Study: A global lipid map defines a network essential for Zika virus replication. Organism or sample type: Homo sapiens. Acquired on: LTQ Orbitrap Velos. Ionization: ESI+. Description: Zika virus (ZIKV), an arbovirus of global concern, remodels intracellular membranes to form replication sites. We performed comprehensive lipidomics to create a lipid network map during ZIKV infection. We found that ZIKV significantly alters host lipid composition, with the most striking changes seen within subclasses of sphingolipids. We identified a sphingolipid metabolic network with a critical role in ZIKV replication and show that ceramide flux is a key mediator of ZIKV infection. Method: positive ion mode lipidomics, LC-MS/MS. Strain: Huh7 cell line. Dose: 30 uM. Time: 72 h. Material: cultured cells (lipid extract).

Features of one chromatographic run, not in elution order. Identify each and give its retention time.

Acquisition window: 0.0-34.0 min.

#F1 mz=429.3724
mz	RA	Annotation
95.085	0.029
149.096	0.061	C10H13O+
163.112	0.194	C11H15O+
165.091	1.000	C10H13O2+
175.112	0.055	C12H15O+
177.091	0.088	C11H13O2+
187.112	0.025
189.128	0.022
191.107	0.107	C12H15O2+
201.128	0.038
205.122	0.137	C13H17O2+
215.143	0.025
219.138	0.113	C14H19O2+
233.154	0.067	C15H21O2+
247.170	0.040	C16H23O2+
261.185	0.028
275.201	0.036
289.216	0.050	C19H29O2+
303.232	0.042	C20H31O2+
317.248	0.031
331.264	0.023
345.280	0.023
373.311	0.025
401.342	0.059	C27H45O2+ (C2H4 lost)
411.362	0.039
429.373	0.498	C29H49O2+ (precursor)
Annotation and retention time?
Ion formula C29H49O2+; adduct and structure open. Likely class: Prenol lipids. (p = 0.99). It comes off at 16.3 min.

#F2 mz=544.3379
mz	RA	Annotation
104.107	0.106	C5H14NO+
146.982	1.000	C2H5NaO4P+
227.084	0.023
339.290	0.618	C21H39O3+
361.272	0.057	C21H38NaO3+
459.249	0.042	C21H41NaO7P+ (C5H11N lost)
485.264	0.840	C23H43NaO7P+ (C3H9N lost)
544.334	0.153	C26H52NNaO7P+ (precursor)
Which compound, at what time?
Ion C26H52NNaO7P+, likely [M+Na]+ of C26H52NO7P; structure open. Likely class: Glycerophospholipids. (p = 0.99). It comes off at 7.8 min.

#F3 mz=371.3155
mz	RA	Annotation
93.070	0.030
95.085	0.096	C7H11+
97.065	0.040
97.101	0.053	C7H13+
99.044	0.035
107.086	0.067	C8H11+
109.101	0.099	C8H13+
111.081	0.025
111.117	0.041	C8H15+
121.101	0.226	C9H13+
123.117	0.052	C9H15+
135.117	0.228	C10H15+
137.132	0.026
149.133	0.124	C11H17+
151.148	0.035
163.148	0.057	C12H19+
165.164	0.042	C12H21+
177.164	0.039
191.180	0.024
247.243	0.387
265.253	0.163	C18H33O+
309.279	1.000	C20H37O2+ (C2H6O2 lost)
310.312	0.031
Annotation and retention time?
Ion C22H43O4+, likely [M+H]+ of C22H42O4; structure open. Likely class: Fatty Acyls. (p = 1.00). It comes off at 10.9 min.
Candidates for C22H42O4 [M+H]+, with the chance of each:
- 0.48 2-(2-hydroxyethoxy)ethyl (Z)-octadec-9-enoate, CCCCCCCCC=CCCCCCCCC(=O)OCCOCCO
- 0.52 something else

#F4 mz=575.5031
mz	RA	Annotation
91.054	0.034
93.070	0.072	C7H9+
95.085	0.572	C7H11+
97.065	0.079	C6H9O+
97.101	0.167	C7H13+
105.070	0.036
107.086	0.080	C8H11+
109.101	0.374	C8H13+
111.080	0.055	C7H11O+
111.117	0.049	C8H15+
119.086	0.085	C9H11+
121.101	0.196	C9H13+
123.117	0.231	C9H15+
125.132	0.029
133.101	0.106	C10H13+
135.117	0.141	C10H15+
137.133	0.113	C10H17+
147.117	0.073	C11H15+
149.133	0.078	C11H17+
151.149	0.045	C11H19+
161.133	0.103	C12H17+
163.148	0.083	C12H19+
165.164	0.028
175.148	0.042	C13H19+
179.180	0.036
219.211	0.048	C16H27+
239.237	0.125	C16H31O+
245.227	0.095	C18H29+
257.249	0.028
263.237	0.038
265.253	0.030
311.258	0.041	C19H35O3+
313.274	1.000	C19H37O3+
339.291	0.044	C21H39O3+
367.286	0.086	C22H39O4+
575.504	0.740	C37H67O4+ (precursor)
What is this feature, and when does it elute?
Ion formula C37H67O4+; adduct and structure open. Likely class: Glycerolipids. (p = 0.99). It comes off at 16.5 min.

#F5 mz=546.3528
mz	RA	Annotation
104.107	0.399	C5H14NO+
146.982	0.093	C2H5NaO4P+
341.306	0.058	C21H41O3+
487.281	1.000	C23H45NaO7P+ (C3H9N lost)
488.283	0.151
546.354	0.072	C26H54NNaO7P+ (precursor)
Which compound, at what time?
LPC 18:0, C26H54NO7P, [M+Na]+ (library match). It comes off at 9.4 min.

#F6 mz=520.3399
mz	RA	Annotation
104.107	0.370	C5H14NO+
184.074	1.000	C5H15NO4P+
258.111	0.020
337.274	0.027
502.330	0.084	C26H49NO6P+ (H2O lost)
520.341	0.160	C26H51NO7P+ (precursor)
What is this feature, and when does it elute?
LPC 18:2, C26H50NO7P, [M+H]+; lysophosphatidylcholine by its class-specific fragments. The chain is known only by its carbons and double bonds. It comes off at 7.1 min.

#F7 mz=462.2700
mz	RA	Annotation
111.044	0.072	C6H7O2+
129.055	0.056	C6H9O3+
155.071	0.130	C8H11O3+
173.081	0.199	C8H13O4+
211.133	0.063	C12H19O3+
217.108	0.222	C10H17O5+
255.160	0.122	C14H23O4+
345.155	0.105	C16H25O8+
401.217	0.061	C20H33O8+ (C2H7NO lost)
445.244	1.000	C22H37O9+ (NH3 lost)
What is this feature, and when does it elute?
Ion C22H40NO9+, likely [M+NH4]+ of C22H36O9; structure open. (p = 0.82). It comes off at 3.7 min.

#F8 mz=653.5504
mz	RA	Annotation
91.054	0.371	C7H7+
93.070	0.268	C7H9+
95.085	0.563	C7H11+
97.101	0.172	C7H13+
105.070	0.360	C8H9+
107.086	0.157	C8H11+
109.101	0.338	C8H13+
111.117	0.112	C8H15+
117.070	0.161	C9H9+
119.086	0.413	C9H11+
121.101	0.162	C9H13+
123.117	0.181	C9H15+
129.070	0.098	C10H9+
131.086	0.233	C10H11+
133.101	0.315	C10H13+
135.117	0.077	C10H15+
137.133	0.083	C10H17+
143.086	0.096	C11H11+
145.101	0.169	C11H13+
147.117	0.129	C11H15+
155.086	0.051	C12H11+
157.102	0.082	C12H13+
159.117	0.065	C12H15+
161.133	0.078	C12H17+
163.148	0.049	C12H19+
169.102	0.061	C13H13+
171.117	0.060	C13H15+
173.133	0.043	C13H17+
175.148	0.046	C13H19+
183.117	0.053	C14H15+
201.164	0.045	C15H21+
203.180	0.214	C15H23+
267.269	0.090	C18H35O+
295.242	0.043	C22H31+
341.306	0.198	C21H41O3+
653.551	1.000	C43H73O4+ (precursor)
What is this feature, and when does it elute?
Ion formula C43H73O4+; adduct and structure open. Likely class: Glycerolipids. (p = 0.98). It comes off at 18.4 min.

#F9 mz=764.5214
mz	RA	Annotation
91.054	0.120	C7H7+
93.070	0.100	C7H9+
95.085	0.191	C7H11+
97.101	0.042	C7H13+
105.070	0.096	C8H9+
107.085	0.058	C8H11+
109.101	0.142	C8H13+
117.070	0.118	C9H9+
119.086	0.115	C9H11+
121.101	0.055	C9H13+
123.117	0.067	C9H15+
129.070	0.050	C10H9+
131.086	0.138	C10H11+
133.101	0.081	C10H13+
135.117	0.027
137.133	0.029
143.086	0.049	C11H11+
145.101	0.092	C11H13+
147.117	0.039
157.101	0.042	C12H13+
159.117	0.069	C12H15+
161.133	0.035
169.101	0.027
171.117	0.039
173.133	0.036
185.133	0.023
201.164	0.046	C15H21+
221.227	0.021
239.237	0.089	C16H31O+
282.280	0.044	C18H36NO+
313.274	0.157	C19H37O3+
354.280	0.097	C24H36NO+
385.274	0.057	C25H37O3+
623.504	1.000	C41H67O4+
Annotation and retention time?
phosphatidylethanolamine; PE 38:6; C43H74NO8P; [M+H]+. It comes off at 19.1 min.

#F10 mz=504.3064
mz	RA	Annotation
120.966	0.031
195.003	0.030	C3H9NaO6P+
341.306	0.115	C21H41O3+
443.254	0.138	C21H41NaO6P+ (C2H7NO lost)
461.264	1.000	C21H43NaO7P+ (C2H5N lost)
504.306	0.047	C23H48NNaO7P+ (precursor)
Which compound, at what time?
[M+Na]+ of LPE 18:0, C23H48NO7P; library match, given at the level the spectrum supports. The spectrum gives chain length, not branching or attachment site. Compound class: lysophosphatidylethanolamine. It comes off at 9.7 min.

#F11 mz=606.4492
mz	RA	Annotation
104.107	0.426	C5H14NO+
184.074	1.000	C5H15NO4P+
258.110	0.028
588.439	0.120	C32H63NO6P+ (H2O lost)
606.450	0.203	C32H65NO7P+ (precursor)
Annotation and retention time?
Lipid: LPC 24:1 (C32H64NO7P, [M+H]+). The chain is known only by its carbons and double bonds. It comes off at 13.8 min.

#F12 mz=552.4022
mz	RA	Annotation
104.107	0.469	C5H14NO+
184.074	1.000	C5H15NO4P+
258.111	0.026
369.337	0.031
534.393	0.110	C28H57NO6P+ (H2O lost)
552.404	0.195	C28H59NO7P+ (precursor)
Annotation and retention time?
lysophosphatidylcholine; LPC 20:0; C28H58NO7P; [M+H]+. It comes off at 11.5 min.

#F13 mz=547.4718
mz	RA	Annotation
91.054	0.015
93.070	0.104	C7H9+
95.085	0.397	C7H11+
97.065	0.028	C6H9O+
97.101	0.237	C7H13+
99.080	0.019
107.086	0.120	C8H11+
109.101	0.238	C8H13+
111.080	0.090	C7H11O+
111.117	0.121	C8H15+
113.096	0.019
121.101	0.500	C9H13+
123.117	0.192	C9H15+
125.096	0.032	C8H13O+
125.133	0.021	C9H17+
127.112	0.013
133.086	0.038
135.117	0.438	C10H15+
137.133	0.141	C10H17+
139.112	0.038	C9H15O+
149.133	0.182	C11H17+
151.148	0.039	C11H19+
153.127	0.055	C10H17O+
163.148	0.074	C12H19+
177.164	0.036	C13H21+
191.179	0.038	C14H23+
209.189	0.014
219.211	0.191	C16H27+
237.222	0.312	C16H29O+
247.243	0.017
265.252	0.026	C18H33O+
291.234	0.015
292.235	0.014
311.258	0.129	C19H35O3+
339.289	0.044	C21H39O3+
547.473	1.000	C35H63O4+ (precursor)
Annotation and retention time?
Ion C35H63O4+, likely [M+H-H2O]+ of C35H64O5; structure open. Likely class: Glycerolipids. (p = 0.92). It comes off at 13.8 min.

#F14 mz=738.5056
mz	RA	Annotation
91.054	0.056	C7H7+
93.070	0.065	C7H9+
95.085	0.124	C7H11+
97.101	0.042	C7H13+
105.070	0.065	C8H9+
107.086	0.056	C8H11+
109.101	0.062	C8H13+
111.117	0.028
117.070	0.040	C9H9+
119.086	0.121	C9H11+
121.101	0.132	C9H13+
123.117	0.050	C9H15+
131.086	0.044	C10H11+
133.101	0.096	C10H13+
135.117	0.104	C10H15+
137.133	0.044	C10H17+
145.101	0.035
147.117	0.033
149.133	0.055	C11H17+
157.102	0.026
161.132	0.026
163.148	0.029
171.117	0.035
175.148	0.024
184.073	0.036
203.180	0.152	C15H23+
219.211	0.047	C16H27+
237.222	0.134	C16H29O+
269.227	0.050	C20H29+
280.264	0.032
311.258	0.962	C19H35O3+
330.280	0.090	C22H36NO+
337.274	0.048	C21H37O3+
361.275	0.040
365.269	0.074	C22H37O4+
597.489	1.000	C39H65O4+
Annotation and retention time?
PE 36:5, C41H72NO8P, [M+H]+; phosphatidylethanolamine by its class-specific fragments. It comes off at 17.8 min.

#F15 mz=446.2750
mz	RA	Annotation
101.060	0.205	C5H9O2+
111.044	0.606	C6H7O2+
129.055	0.791	C6H9O3+
141.091	0.127	C8H13O2+
147.066	0.205	C6H11O4+
183.102	0.325	C10H15O3+
193.123	0.084	C12H17O2+
201.113	0.604	C10H17O4+
211.133	0.714	C12H19O3+
229.144	1.000	C12H21O4+
247.157	0.034
283.191	0.238	C16H27O4+
301.199	0.072
321.169	0.050
325.104	0.026
329.160	0.043	C16H25O7+
339.180	0.258
357.192	0.105	C18H29O7+ (C4H11NO lost)
393.225	0.029
411.238	0.094	C22H35O7+ (H2O + NH3 lost)
429.249	0.411	C22H37O8+ (NH3 lost)
Which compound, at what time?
Ion C22H40NO8+, likely [M+NH4]+ of C22H36O8; structure open. (p = 0.89). It comes off at 4.3 min.
Candidates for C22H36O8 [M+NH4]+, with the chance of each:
- 0.09 O=C1CCCCC(=O)OCCCCOC(=O)CCCCC(=O)OCCCCCCO1 (in silico)
- 0.04 CC1(C)COC(=O)CCCCC(=O)OCC(C)(C)COC(=O)CCCCC(=O)OC1
- 0.03 O=C1CCCCCCC(=O)OCCCCOC(=O)CCCCC(=O)OCCCCO1 (in silico)
- 0.84 something else

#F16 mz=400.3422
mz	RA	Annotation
85.051	0.084
199.085	0.022
199.988	0.022
239.261	0.159
257.216	0.023
281.291	0.025
299.224	0.061
300.209	0.135
340.340	0.087
341.342	1.000	C22H45O2+ (CHNO2 lost)
342.311	0.097
343.235	0.050
356.435	0.030
358.236	0.035
382.314	0.091
383.419	0.077
Identity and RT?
Ion formula C23H46NO4+; adduct and structure open. (p = 0.94). It comes off at 7.5 min.

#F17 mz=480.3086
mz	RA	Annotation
104.107	0.302	C5H14NO+
125.000	0.027
155.011	0.040	C3H8O5P+
181.026	0.089	C5H10O5P+
184.074	0.117	C5H15NO4P+
240.100	0.138	C8H19NO5P+
265.253	0.029
308.295	0.063	C20H38NO+
339.290	1.000	C21H39O3+
Identity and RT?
Ion formula C23H47NO7P+; adduct and structure open. Likely class: Glycerophospholipids. (p = 1.00). It comes off at 8.3 min.

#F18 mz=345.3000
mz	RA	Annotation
238.857	0.050
283.264	1.000	C18H35O2+ (C2H6O2 lost)
326.342	0.075
What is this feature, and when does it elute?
Ion formula C20H41O4+; adduct and structure open. Likely class: Fatty Acyls. (p = 0.97). It comes off at 10.7 min.
Candidates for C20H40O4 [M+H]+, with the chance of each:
- 0.33 2-(2-hydroxyethoxy)ethyl hexadecanoate, CCCCCCCCCCCCCCCC(=O)OCCOCCO
- 0.04 14-(1-hydroxyethoxy)-3,3,14-trimethylpentadecanoic acid, CC(O)OC(C)(C)CCCCCCCCCCC(C)(C)CC(=O)O
- 0.63 something else
